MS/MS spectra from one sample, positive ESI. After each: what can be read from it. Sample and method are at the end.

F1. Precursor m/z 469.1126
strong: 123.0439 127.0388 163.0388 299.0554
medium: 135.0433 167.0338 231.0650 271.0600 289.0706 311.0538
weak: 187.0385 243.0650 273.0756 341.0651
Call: C24H21O10+; most likely C24H20O10 as [M+H]+. No structure assigned. Likely class: Flavonoids. Observed at 3.0 min.
Fragment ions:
- 341.0651 C18H13O7+ (loss of C6H8O3)
- 311.0538 C17H11O6+ (loss of C7H10O4)
- 299.0554 C16H11O6+ (loss of C8H10O4)
- 289.0706 C15H13O6+ (loss of C9H8O4)
- 273.0756 C15H13O5+ (loss of C9H8O5)
- 271.0600 C15H11O5+ (loss of C9H10O5)
- 243.0650 C14H11O4+
- 231.0650 C13H11O4+
- 187.0385 C11H7O3+
- 167.0338 C8H7O4+
- 163.0388 C9H7O3+
- 135.0433 C8H7O2+
- 127.0388 C6H7O3+
- 123.0439 C7H7O2+

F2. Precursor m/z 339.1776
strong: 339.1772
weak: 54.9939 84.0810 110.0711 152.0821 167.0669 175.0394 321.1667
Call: Level 4: C14H22N6O4 | [M+H]+. Observed at 3.0 min.
Fragment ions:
- 339.1772 precursor
- 321.1667 C14H21N6O3+ (loss of H2O)
- 175.0394 C10H7O3+ (loss of C4H16N6O)
- 152.0821 C7H10N3O+ (loss of C7H13N3O3)
- 110.0711 C5H8N3+
- 84.0810 C5H10N+

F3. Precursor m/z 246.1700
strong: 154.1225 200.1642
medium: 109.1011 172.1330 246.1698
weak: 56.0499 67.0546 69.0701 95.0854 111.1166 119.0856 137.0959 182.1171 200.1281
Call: Ion formula C12H24NO4+; adduct and structure open. Observed at 3.0 min.
Fragment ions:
- 246.1698 precursor
- 200.1642 C11H22NO2+ (loss of CH2O2)
- 200.1281 C10H18NO3+ (loss of C2H6O)
- 172.1330 C9H18NO2+ (loss of C3H6O2)
- 154.1225 C9H16NO+ (loss of C3H8O3)
- 137.0959 C9H13O+ (loss of C3H11NO3)
- 109.1011 C8H13+ (loss of C4H11NO4)
- 69.0701 C5H9+ (loss of C7H15NO4)
- 56.0499 C3H6N+ (loss of C9H18O4)

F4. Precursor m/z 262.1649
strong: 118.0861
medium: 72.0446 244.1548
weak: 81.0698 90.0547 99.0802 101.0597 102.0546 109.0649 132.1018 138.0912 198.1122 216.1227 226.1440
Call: Ion formula C12H24NO5+; adduct and structure open. Observed at 3.0 min.
Fragment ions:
- 244.1548 C12H22NO4+ (loss of H2O)
- 226.1440 C12H20NO3+ (loss of 2 H2O)
- 198.1122 C10H16NO3+ (loss of C2H8O2)
- 138.0912 C8H12NO+ (loss of C4H12O4)
- 118.0861 C5H12NO2+ (loss of C7H12O3)
- 109.0649 C7H9O+ (loss of C5H15NO4)
- 102.0546 C4H8NO2+ (loss of C8H16O3)
- 99.0802 C6H11O+ (loss of C6H13NO4)
- 90.0547 C3H8NO2+ (loss of C9H16O3)
- 81.0698 C6H9+ (loss of C6H15NO5)
- 72.0446 C3H6NO+ (loss of C9H18O4)

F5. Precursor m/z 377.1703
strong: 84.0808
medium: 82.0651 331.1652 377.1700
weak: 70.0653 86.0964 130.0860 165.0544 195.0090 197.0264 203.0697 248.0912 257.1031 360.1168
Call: Tentative composition C19H25N2O6+. This ion alone may not settle the call. Observed at 3.1 min.
Fragment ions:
- 377.1700 precursor
- 331.1652 C18H23N2O4+ (loss of CH2O2)
- 248.0912 C13H14NO4+ (loss of C6H11NO2)
- 203.0697 C12H11O3+ (loss of C7H14N2O3)
- 165.0544 C9H9O3+
- 84.0808 C5H10N+
- 82.0651 C5H8N+

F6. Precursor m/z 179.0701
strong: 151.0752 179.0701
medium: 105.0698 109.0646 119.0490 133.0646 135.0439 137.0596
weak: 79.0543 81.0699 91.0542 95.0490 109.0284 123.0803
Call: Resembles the [M+H-H2O]+ spectrum of 1-acetyl-2,4-dimethoxybenzene (COc1ccc(C(C)=O)c(OC)c1, m/z 163.0754); the precursor differs by +O. 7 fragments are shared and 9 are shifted. Ion formula C10H11O3+. The link is tentative. Observed at 3.1 min.
Fragment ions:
- 179.0701 precursor
- 151.0752 C9H11O2+ (loss of CO)
- 137.0596 C8H9O2+ (loss of C2H2O)
- 135.0439 C8H7O2+ (loss of C2H4O)
- 133.0646 C9H9O+ (loss of CH2O2)
- 123.0803 C8H11O+ (loss of C2O2)
- 119.0490 C8H7O+ (loss of C2H4O2)
- 105.0698 C8H9+ (loss of C2H2O3)
- 95.0490 C6H7O+ (loss of C4H4O2)
- 91.0542 C7H7+ (loss of C3H4O3)
- 79.0543 C6H7+ (loss of C4H4O3)

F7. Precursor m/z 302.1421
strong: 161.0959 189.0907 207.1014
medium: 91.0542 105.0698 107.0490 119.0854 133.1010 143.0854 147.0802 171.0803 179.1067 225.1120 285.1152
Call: C14H24NO4S+; most likely C14H20O4S as [M+NH4]+. No structure assigned. Observed at 3.1 min.
Fragment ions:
- 285.1152 C14H21O4S+ (loss of NH3)
- 225.1120 C12H17O4+ (loss of C2H7NS)
- 207.1014 C12H15O3+ (loss of C2H9NOS)
- 189.0907 C12H13O2+ (loss of C2H11NO2S)
- 179.1067 C11H15O2+ (loss of C3H9NO2S)
- 171.0803 C12H11O+ (loss of C2H13NO3S)
- 161.0959 C11H13O+ (loss of C3H11NO3S)
- 147.0802 C10H11O+ (loss of C4H13NO3S)
- 143.0854 C11H11+ (loss of C3H13NO4S)
- 133.1010 C10H13+ (loss of C4H11NO4S)
- 119.0854 C9H11+ (loss of C5H13NO4S)
- 107.0490 C7H7O+ (loss of C7H17NO3S)
- 105.0698 C8H9+ (loss of C6H15NO4S)
- 91.0542 C7H7+

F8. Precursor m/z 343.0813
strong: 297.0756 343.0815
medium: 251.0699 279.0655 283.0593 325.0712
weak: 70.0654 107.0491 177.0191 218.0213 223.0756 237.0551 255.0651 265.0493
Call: Level 4: C18H14O7 | [M+H]+. Observed at 3.1 min.
Fragment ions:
- 343.0815 precursor
- 325.0712 C18H13O6+ (loss of H2O)
- 297.0756 C17H13O5+ (loss of CH2O2)
- 283.0593 C16H11O5+ (loss of C2H4O2)
- 279.0655 C17H11O4+ (loss of CH2O2 + H2O)
- 265.0493 C16H9O4+ (loss of C2H6O3)
- 255.0651 C15H11O4+ (loss of C3H4O3)
- 251.0699 C16H11O3+ (loss of C2H4O4)
- 237.0551 C15H9O3+ (loss of C3H6O4)
- 223.0756 C15H11O2+ (loss of C3H4O5)
- 218.0213 C11H6O5+•
- 177.0191 C9H5O4+ (loss of C9H10O3)
- 107.0491 C7H7O+

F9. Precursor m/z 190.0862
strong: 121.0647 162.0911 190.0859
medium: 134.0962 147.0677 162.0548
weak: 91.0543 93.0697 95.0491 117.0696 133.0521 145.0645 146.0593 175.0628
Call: Ion formula C11H12NO2+; adduct and structure open. Observed at 3.1 min.
Fragment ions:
- 190.0859 precursor
- 162.0911 C10H12NO+ (loss of CO)
- 162.0548 C9H8NO2+ (loss of C2H4)
- 147.0677 C9H9NO+•
- 146.0593 C9H8NO+ (loss of C2H4O)
- 145.0645 C10H9O+ (loss of CH3NO)
- 134.0962 C9H12N+ (loss of C2O2)
- 121.0647 C8H9O+ (loss of C3H3NO)
- 117.0696 C9H9+ (loss of C2H3NO2)
- 95.0491 C6H7O+ (loss of C5H5NO)
- 91.0543 C7H7+ (loss of C4H5NO2)

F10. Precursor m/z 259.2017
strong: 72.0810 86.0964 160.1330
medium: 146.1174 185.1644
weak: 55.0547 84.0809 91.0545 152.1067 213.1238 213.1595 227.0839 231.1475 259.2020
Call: C13H27N2O3+; most likely C13H26N2O3 as [M+H]+. No structure assigned. Likely class: Carboxylic acids and derivatives. Observed at 3.2 min.
Fragment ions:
- 259.2020 precursor
- 185.1644 C10H21N2O+ (loss of C3H6O2)
- 160.1330 C8H18NO2+ (loss of C5H9NO)
- 146.1174 C7H16NO2+ (loss of C6H11NO)
- 86.0964 C5H12N+ (loss of C8H15NO3)
- 72.0810 C4H10N+ (loss of C9H17NO3)
- 55.0547 C4H7+
Chance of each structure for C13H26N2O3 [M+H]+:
- CCOC(=O)C(NC(=O)C(N)C(C)C)C(C)CC (in silico): 0.13
- not listed: 0.87

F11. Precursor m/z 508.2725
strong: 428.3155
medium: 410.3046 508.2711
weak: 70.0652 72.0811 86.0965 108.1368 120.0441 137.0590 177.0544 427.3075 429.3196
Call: Ion formula C27H42NO6S+; adduct and structure open. Likely class: Steroids and steroid derivatives. Observed at 3.2 min.
Fragment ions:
- 508.2711 precursor
- 428.3155 C27H42NO3+ (loss of SO3)
- 410.3046 C27H40NO2+ (loss of H2O4S)
- 177.0544 C10H9O3+
- 120.0441 C7H6NO+

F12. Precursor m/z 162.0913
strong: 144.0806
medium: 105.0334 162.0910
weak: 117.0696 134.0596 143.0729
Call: C10H12NO+; most likely C10H11NO as [M+H]+. No structure assigned. Observed at 3.2 min.
Fragment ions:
- 162.0910 precursor
- 144.0806 C10H10N+ (loss of H2O)
- 105.0334 C7H5O+ (loss of C3H7N)
Chance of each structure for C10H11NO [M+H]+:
- Indole-3-ethanol, OCCc1c[nH]c2ccccc12: 0.41
- 6-methyl-1H-cyclohepta[b]pyrrol-6-ol, CC1(O)C=Cc2cc[nH]c2C=C1: 0.04
- not listed: 0.55

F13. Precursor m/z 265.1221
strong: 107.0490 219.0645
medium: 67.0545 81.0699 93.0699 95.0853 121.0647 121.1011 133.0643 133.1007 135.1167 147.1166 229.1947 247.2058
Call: Ion formula C18H17O2+; adduct and structure open. Observed at 3.2 min.
Fragment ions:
- 133.1007 C10H13+ (loss of C8H4O2)
- 133.0643 C9H9O+ (loss of C9H8O)
- 121.0647 C8H9O+ (loss of C10H8O)
- 107.0490 C7H7O+ (loss of C11H10O)
- 95.0853 C7H11+ (loss of C11H6O2)
- 93.0699 C7H9+ (loss of C11H8O2)
- 81.0699 C6H9+ (loss of C12H8O2)
- 67.0545 C5H7+ (loss of C13H10O2)
Chance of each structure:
- Oc1ccc(C2Oc3ccc(O)cc3C3CCCC32)cc1 as [M+H-H2O]+: 0.11
- 4-[4-(4-hydroxyphenyl)cyclohexa-1,4-dien-1-yl]phenol, Oc1ccc(C2=CCC(c3ccc(O)cc3)=CC2)cc1 as [M+H]+: 0.09
- 3'-methyl-2,2'-spirobi[1,3-dihydroindene]-1',5,5'-triol, CC1c2cc(O)ccc2C(O)C12Cc1ccc(O)cc1C2 as [M+H-H2O]+: 0.06
- not listed: 0.74

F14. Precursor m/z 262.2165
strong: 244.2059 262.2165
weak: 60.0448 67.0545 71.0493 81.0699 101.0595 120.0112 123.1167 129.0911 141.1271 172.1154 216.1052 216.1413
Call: Ion formula C17H28NO+; adduct and structure open. Observed at 3.2 min.
Fragment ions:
- 262.2165 precursor
- 244.2059 C17H26N+ (loss of H2O)
- 141.1271 C9H17O+ (loss of C8H11N)
- 81.0699 C6H9+ (loss of C11H19NO)

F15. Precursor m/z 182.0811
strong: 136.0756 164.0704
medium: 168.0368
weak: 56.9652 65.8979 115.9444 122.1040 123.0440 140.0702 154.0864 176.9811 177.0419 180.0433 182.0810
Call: Ion formula C9H12NO3+; adduct and structure open. Observed at 3.2 min.
Fragment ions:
- 182.0810 precursor
- 164.0704 C9H10NO2+ (loss of H2O)
- 136.0756 C8H10NO+ (loss of CH2O2)

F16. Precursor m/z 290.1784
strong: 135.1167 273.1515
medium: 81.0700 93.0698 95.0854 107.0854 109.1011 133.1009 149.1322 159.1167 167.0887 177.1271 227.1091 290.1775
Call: C14H28NO3S+; most likely C14H24O3S as [M+NH4]+. No structure assigned. Observed at 3.2 min.
Fragment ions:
- 290.1775 precursor
- 273.1515 C14H25O3S+ (loss of NH3)
- 227.1091 C12H19O2S+ (loss of C2H9NO)
- 177.1271 C12H17O+ (loss of C2H11NO2S)
- 159.1167 C12H15+ (loss of C2H13NO3S)
- 149.1322 C11H17+ (loss of C3H11NO3S)
- 135.1167 C10H15+ (loss of C4H13NO3S)
- 133.1009 C10H13+ (loss of C4H15NO3S)
- 109.1011 C8H13+ (loss of C6H15NO3S)
- 107.0854 C8H11+ (loss of C6H17NO3S)
- 95.0854 C7H11+ (loss of C7H17NO3S)
- 93.0698 C7H9+ (loss of C7H19NO3S)
- 81.0700 C6H9+

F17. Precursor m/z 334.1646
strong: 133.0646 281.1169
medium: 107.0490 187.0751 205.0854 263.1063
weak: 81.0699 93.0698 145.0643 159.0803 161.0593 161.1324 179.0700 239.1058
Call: Ion formula C18H24NO5+; adduct and structure open. Observed at 3.3 min.
Fragment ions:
- 281.1169 C18H17O3+ (loss of 2 H2O + NH3)
- 263.1063 C18H15O2+ (loss of H9NO3)
- 239.1058 C16H15O2+ (loss of C2H9NO3)
- 205.0854 C12H13O3+ (loss of C6H11NO2)
- 187.0751 C12H11O2+ (loss of C6H13NO3)
- 179.0700 C10H11O3+ (loss of C8H13NO2)
- 161.0593 C10H9O2+ (loss of C8H15NO3)
- 145.0643 C10H9O+ (loss of C8H15NO4)
- 133.0646 C9H9O+
- 107.0490 C7H7O+

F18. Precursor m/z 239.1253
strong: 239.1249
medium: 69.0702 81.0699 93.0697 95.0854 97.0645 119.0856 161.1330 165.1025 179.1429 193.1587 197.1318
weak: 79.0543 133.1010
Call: Ion formula C11H20NaO4+; adduct and structure open. This ion alone may not settle the call. Observed at 3.3 min.
Fragment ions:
- 239.1249 precursor
- 133.1010 C10H13+ (loss of CH7NaO4)
- 119.0856 C9H11+ (loss of C2H9NaO4)
- 97.0645 C6H9O+ (loss of C5H11NaO3)
- 95.0854 C7H11+ (loss of C4H9NaO4)
- 93.0697 C7H9+ (loss of C4H11NaO4)
- 81.0699 C6H9+ (loss of C5H11NaO4)
- 79.0543 C6H7+ (loss of C5H13NaO4)
- 69.0702 C5H9+ (loss of C6H11NaO4)

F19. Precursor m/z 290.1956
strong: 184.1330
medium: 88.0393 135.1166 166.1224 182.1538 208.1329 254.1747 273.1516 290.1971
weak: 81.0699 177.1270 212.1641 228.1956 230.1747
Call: C14H28NO5+; most likely C14H27NO5 as [M+H]+. No structure assigned. Observed at 3.3 min.
Fragment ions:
- 290.1971 precursor
- 254.1747 C14H24NO3+ (loss of 2 H2O)
- 230.1747 C12H24NO3+ (loss of C2H4O2)
- 228.1956 C13H26NO2+ (loss of CH2O3)
- 212.1641 C12H22NO2+ (loss of C2H6O3)
- 208.1329 C12H18NO2+ (loss of C2H10O3)
- 184.1330 C10H18NO2+ (loss of C4H10O3)
- 182.1538 C11H20NO+ (loss of C3H8O4)
- 177.1270 C12H17O+ (loss of C2H11NO4)
- 135.1166 C10H15+ (loss of C4H13NO5)
- 88.0393 C3H6NO2+
- 81.0699 C6H9+

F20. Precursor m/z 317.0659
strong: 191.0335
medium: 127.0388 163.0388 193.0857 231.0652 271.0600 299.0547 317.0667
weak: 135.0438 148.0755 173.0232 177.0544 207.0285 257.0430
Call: Ion formula C16H13O7+; adduct and structure open. Observed at 3.3 min.
Fragment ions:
- 317.0667 precursor
- 299.0547 C16H11O6+ (loss of H2O)
- 271.0600 C15H11O5+ (loss of CH2O2)
- 231.0652 C13H11O4+ (loss of C3H2O3)
- 207.0285 C10H7O5+ (loss of C6H6O2)
- 191.0335 C10H7O4+ (loss of C6H6O3)
- 177.0544 C10H9O3+ (loss of C6H4O4)
- 163.0388 C9H7O3+ (loss of C7H6O4)
- 135.0438 C8H7O2+ (loss of C8H6O5)
- 127.0388 C6H7O3+ (loss of C10H6O4)

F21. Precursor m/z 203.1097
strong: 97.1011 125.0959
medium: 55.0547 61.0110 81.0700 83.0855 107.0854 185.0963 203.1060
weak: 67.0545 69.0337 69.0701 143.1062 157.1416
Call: Ion formula C10H19O2S+; adduct and structure open. Observed at 3.3 min.
Fragment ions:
- 143.1062 C8H15O2+ (loss of C2H4S)
- 125.0959 C8H13O+ (loss of C2H6OS)
- 107.0854 C8H11+ (loss of C2H8O2S)
- 97.1011 C7H13+ (loss of C3H6O2S)
- 83.0855 C6H11+ (loss of C4H8O2S)
- 81.0700 C6H9+ (loss of C4H10O2S)
- 69.0701 C5H9+ (loss of C5H10O2S)
- 69.0337 C4H5O+ (loss of C6H14OS)
- 67.0545 C5H7+ (loss of C5H12O2S)
- 61.0110 C2H5S+ (loss of C8H14O2)
- 55.0547 C4H7+ (loss of C6H12O2S)

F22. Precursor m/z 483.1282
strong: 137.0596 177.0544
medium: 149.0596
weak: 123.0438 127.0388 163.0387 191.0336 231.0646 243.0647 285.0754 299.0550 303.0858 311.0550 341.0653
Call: C25H23O10+; most likely C25H22O10 as [M+H]+. No structure assigned. Observed at 3.3 min.
Fragment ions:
- 341.0653 C18H13O7+ (loss of C7H10O3)
- 303.0858 C16H15O6+ (loss of C9H8O4)
- 299.0550 C16H11O6+ (loss of C9H12O4)
- 285.0754 C16H13O5+ (loss of C9H10O5)
- 177.0544 C10H9O3+
- 149.0596 C9H9O2+
- 137.0596 C8H9O2+

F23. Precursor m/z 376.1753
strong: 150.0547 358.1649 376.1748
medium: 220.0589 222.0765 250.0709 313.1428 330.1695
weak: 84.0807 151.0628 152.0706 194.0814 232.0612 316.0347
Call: Ion formula C20H26NO6+; adduct and structure open. Observed at 3.3 min.
Fragment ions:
- 376.1748 precursor
- 358.1649 C20H24NO5+ (loss of H2O)
- 330.1695 C19H24NO4+ (loss of CH2O2)
- 313.1428 C19H21O4+ (loss of CH5NO2)
- 250.0709 C12H12NO5+ (loss of C8H14O)
- 232.0612 C12H10NO4+ (loss of C8H16O2)
- 222.0765 C11H12NO4+ (loss of C9H14O2)
- 194.0814 C10H12NO3+ (loss of C10H14O3)
- 152.0706 C8H10NO2+
- 150.0547 C8H8NO2+
- 84.0807 C5H10N+

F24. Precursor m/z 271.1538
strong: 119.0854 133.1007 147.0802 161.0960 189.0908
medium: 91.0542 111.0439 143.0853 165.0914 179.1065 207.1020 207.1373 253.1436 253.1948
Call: C14H23O5+; most likely C14H22O5 as [M+H]+. No structure assigned. Observed at 3.4 min.
Fragment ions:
- 253.1436 C14H21O4+ (loss of H2O)
- 207.1373 C13H19O2+ (loss of CH2O2 + H2O)
- 207.1020 C12H15O3+ (loss of C2H8O2)
- 189.0908 C12H13O2+ (loss of C2H10O3)
- 179.1065 C11H15O2+ (loss of C3H8O3)
- 165.0914 C10H13O2+ (loss of C4H10O3)
- 161.0960 C11H13O+ (loss of C3H10O4)
- 147.0802 C10H11O+ (loss of C4H12O4)
- 143.0853 C11H11+ (loss of C3H12O5)
- 133.1007 C10H13+ (loss of C4H10O5)
- 119.0854 C9H11+ (loss of C5H12O5)
- 111.0439 C6H7O2+ (loss of C8H16O3)
- 91.0542 C7H7+ (loss of C7H16O5)

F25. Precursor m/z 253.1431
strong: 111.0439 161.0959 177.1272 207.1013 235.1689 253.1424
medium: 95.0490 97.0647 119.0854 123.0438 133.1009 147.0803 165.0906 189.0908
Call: Ion formula C14H21O4+; adduct and structure open. Observed at 3.4 min.
Fragment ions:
- 253.1424 precursor
- 207.1013 C12H15O3+ (loss of C2H6O)
- 189.0908 C12H13O2+ (loss of C2H8O2)
- 177.1272 C12H17O+ (loss of C2H4O3)
- 165.0906 C10H13O2+ (loss of C4H8O2)
- 161.0959 C11H13O+ (loss of C3H8O3)
- 147.0803 C10H11O+ (loss of C4H10O3)
- 133.1009 C10H13+ (loss of C4H8O4)
- 123.0438 C7H7O2+ (loss of C7H14O2)
- 119.0854 C9H11+ (loss of C5H10O4)
- 111.0439 C6H7O2+ (loss of C8H14O2)
- 97.0647 C6H9O+ (loss of C8H12O3)
- 95.0490 C6H7O+ (loss of C8H14O3)

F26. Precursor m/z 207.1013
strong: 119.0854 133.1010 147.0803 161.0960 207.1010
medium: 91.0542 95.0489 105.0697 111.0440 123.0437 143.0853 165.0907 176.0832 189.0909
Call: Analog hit: Terrecyclic Acid | C=C1C(=O)CC2C3CCC(C(=O)O)C12CC3(C)C | [M+H]+ | delta -42.0470 | -C3H6. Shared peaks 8, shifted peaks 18. Formula C12H14O3, [M+H]+. The link is tentative. Co-elutes with F24, which gives this ion as a fragment: possibly formed in the source. Observed at 3.4 min.
Fragment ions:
- 207.1010 precursor
- 189.0909 C12H13O2+ (loss of H2O)
- 165.0907 C10H13O2+ (loss of C2H2O)
- 161.0960 C11H13O+ (loss of CH2O2)
- 147.0803 C10H11O+ (loss of C2H4O2)
- 143.0853 C11H11+ (loss of CH2O2 + H2O)
- 133.1010 C10H13+ (loss of C2H2O3)
- 123.0437 C7H7O2+ (loss of C5H8O)
- 119.0854 C9H11+ (loss of C3H4O3)
- 111.0440 C6H7O2+ (loss of C6H8O)
- 105.0697 C8H9+ (loss of C4H6O3)
- 91.0542 C7H7+ (loss of C5H8O3)

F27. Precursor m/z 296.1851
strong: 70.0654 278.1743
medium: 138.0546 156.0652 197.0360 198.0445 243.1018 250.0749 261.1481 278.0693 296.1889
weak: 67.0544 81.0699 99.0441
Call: Ion formula C16H26NO4+; adduct and structure open. Observed at 3.4 min.
Fragment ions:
- 296.1889 precursor
- 278.1743 C16H24NO3+ (loss of H2O)
- 261.1481 C16H21O3+ (loss of H2O + NH3)
- 156.0652 C7H10NO3+ (loss of C9H16O)
- 138.0546 C7H8NO2+ (loss of C9H18O2)
- 99.0441 C5H7O2+ (loss of C11H19NO2)
- 81.0699 C6H9+
- 70.0654 C4H8N+
- 67.0544 C5H7+

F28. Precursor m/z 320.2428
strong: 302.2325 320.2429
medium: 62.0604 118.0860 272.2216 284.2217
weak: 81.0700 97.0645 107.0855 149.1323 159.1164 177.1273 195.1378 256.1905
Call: C16H34NO5+; most likely C16H33NO5 as [M+H]+. No structure assigned. Observed at 3.4 min.
Fragment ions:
- 320.2429 precursor
- 302.2325 C16H32NO4+ (loss of H2O)
- 284.2217 C16H30NO3+ (loss of 2 H2O)
- 272.2216 C15H30NO3+ (loss of CH4O2)
- 256.1905 C14H26NO3+ (loss of C2H8O2)
- 159.1164 C12H15+ (loss of C4H19NO5)
- 149.1323 C11H17+ (loss of C5H17NO5)
- 118.0860 C5H12NO2+
- 107.0855 C8H11+
- 97.0645 C6H9O+
- 81.0700 C6H9+
- 62.0604 C2H8NO+

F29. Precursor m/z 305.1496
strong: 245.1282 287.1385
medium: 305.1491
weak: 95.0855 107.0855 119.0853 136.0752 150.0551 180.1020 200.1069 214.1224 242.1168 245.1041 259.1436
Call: C16H21N2O4+; most likely C16H20N2O4 as [M+H]+. No structure assigned. Likely class: Pyrrolines. Observed at 3.4 min.
Fragment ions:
- 305.1491 precursor
- 287.1385 C16H19N2O3+ (loss of H2O)
- 259.1436 C15H19N2O2+ (loss of CH2O2)
- 245.1282 C14H17N2O2+ (loss of C2H4O2)
- 242.1168 C15H16NO2+ (loss of CH5NO2)
- 214.1224 C14H16NO+ (loss of C2H5NO3)
- 200.1069 C13H14NO+ (loss of C3H7NO3)
- 180.1020 C10H14NO2+ (loss of C6H7NO2)
- 150.0551 C8H8NO2+ (loss of C8H13NO2)
- 136.0752 C8H10NO+ (loss of C8H11NO3)
- 119.0853 C9H11+ (loss of C7H10N2O4)
- 107.0855 C8H11+ (loss of C8H10N2O4)
- 95.0855 C7H11+
Chance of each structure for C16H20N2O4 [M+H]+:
- CCC1=C(C=C2NC(=O)C(CCC(=O)O)=C2C)NC(=O)C1C: 0.15
- CCC1C(=O)NC(C=C2NC(=O)C(CCC(=O)O)=C2C)=C1C: 0.14
- not listed: 0.71

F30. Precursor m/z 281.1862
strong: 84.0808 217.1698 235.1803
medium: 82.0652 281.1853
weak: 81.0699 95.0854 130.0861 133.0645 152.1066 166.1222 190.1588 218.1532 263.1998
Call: Tentative composition C15H25N2O3+. Observed at 3.4 min.
Fragment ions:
- 281.1853 precursor
- 235.1803 C14H23N2O+ (loss of CH2O2)
- 217.1698 C14H21N2+ (loss of CH2O2 + H2O)
- 190.1588 C13H20N+ (loss of C2H5NO3)
- 152.1066 C9H14NO+ (loss of C6H11NO2)
- 84.0808 C5H10N+ (loss of C10H15NO3)
- 82.0652 C5H8N+ (loss of C10H17NO3)

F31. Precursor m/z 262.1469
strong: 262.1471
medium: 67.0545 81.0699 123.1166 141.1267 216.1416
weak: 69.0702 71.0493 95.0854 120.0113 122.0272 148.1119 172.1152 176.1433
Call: C12H24NO3S+; most likely C12H23NO3S as [M+H]+. No structure assigned. Observed at 3.4 min.
Fragment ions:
- 262.1471 precursor
- 216.1416 C11H22NOS+ (loss of CH2O2)
- 176.1433 C12H18N+ (loss of H6O3S)
- 172.1152 C9H18NS+ (loss of C3H6O3)
- 148.1119 C10H14N+ (loss of C2H10O3S)
- 141.1267 C9H17O+ (loss of C3H7NO2S)
- 123.1166 C9H15+ (loss of C3H9NO3S)
- 122.0272 C3H8NO2S+ (loss of C9H16O)
- 120.0113 C3H6NO2S+ (loss of C9H18O)
- 95.0854 C7H11+ (loss of C5H13NO3S)
- 81.0699 C6H9+ (loss of C6H15NO3S)
- 71.0493 C4H7O+ (loss of C8H17NO2S)
- 69.0702 C5H9+ (loss of C7H15NO3S)
- 67.0545 C5H7+ (loss of C7H17NO3S)

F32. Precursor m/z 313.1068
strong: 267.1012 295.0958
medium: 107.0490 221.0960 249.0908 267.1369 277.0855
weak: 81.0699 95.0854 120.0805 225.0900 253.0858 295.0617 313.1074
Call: C18H17O5+; most likely C18H16O5 as [M+H]+. No structure assigned. Observed at 3.4 min.
Fragment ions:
- 313.1074 precursor
- 295.0958 C18H15O4+ (loss of H2O)
- 277.0855 C18H13O3+ (loss of 2 H2O)
- 267.1012 C17H15O3+ (loss of CH2O2)
- 253.0858 C16H13O3+ (loss of C2H4O2)
- 249.0908 C17H13O2+ (loss of CH2O2 + H2O)
- 225.0900 C15H13O2+ (loss of C3H4O3)
- 221.0960 C16H13O+ (loss of C2H4O4)
- 107.0490 C7H7O+
- 95.0854 C7H11+
- 81.0699 C6H9+

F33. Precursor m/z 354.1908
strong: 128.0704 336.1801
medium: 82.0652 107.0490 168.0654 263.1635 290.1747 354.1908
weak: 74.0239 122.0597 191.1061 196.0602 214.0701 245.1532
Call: C18H28NO6+; most likely C18H27NO6 as [M+H]+. No structure assigned. Observed at 3.5 min.
Fragment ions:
- 354.1908 precursor
- 336.1801 C18H26NO5+ (loss of H2O)
- 290.1747 C17H24NO3+ (loss of CH2O2 + H2O)
- 263.1635 C16H23O3+ (loss of C2H5NO3)
- 245.1532 C16H21O2+ (loss of C2H7NO4)
- 196.0602 C9H10NO4+ (loss of C9H18O2)
- 191.1061 C12H15O2+ (loss of C6H13NO4)
- 168.0654 C8H10NO3+ (loss of C10H18O3)
- 128.0704 C6H10NO2+
- 107.0490 C7H7O+
- 82.0652 C5H8N+

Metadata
Source given for the study: environmental samples
Mass spectrometer: Q Exactive
This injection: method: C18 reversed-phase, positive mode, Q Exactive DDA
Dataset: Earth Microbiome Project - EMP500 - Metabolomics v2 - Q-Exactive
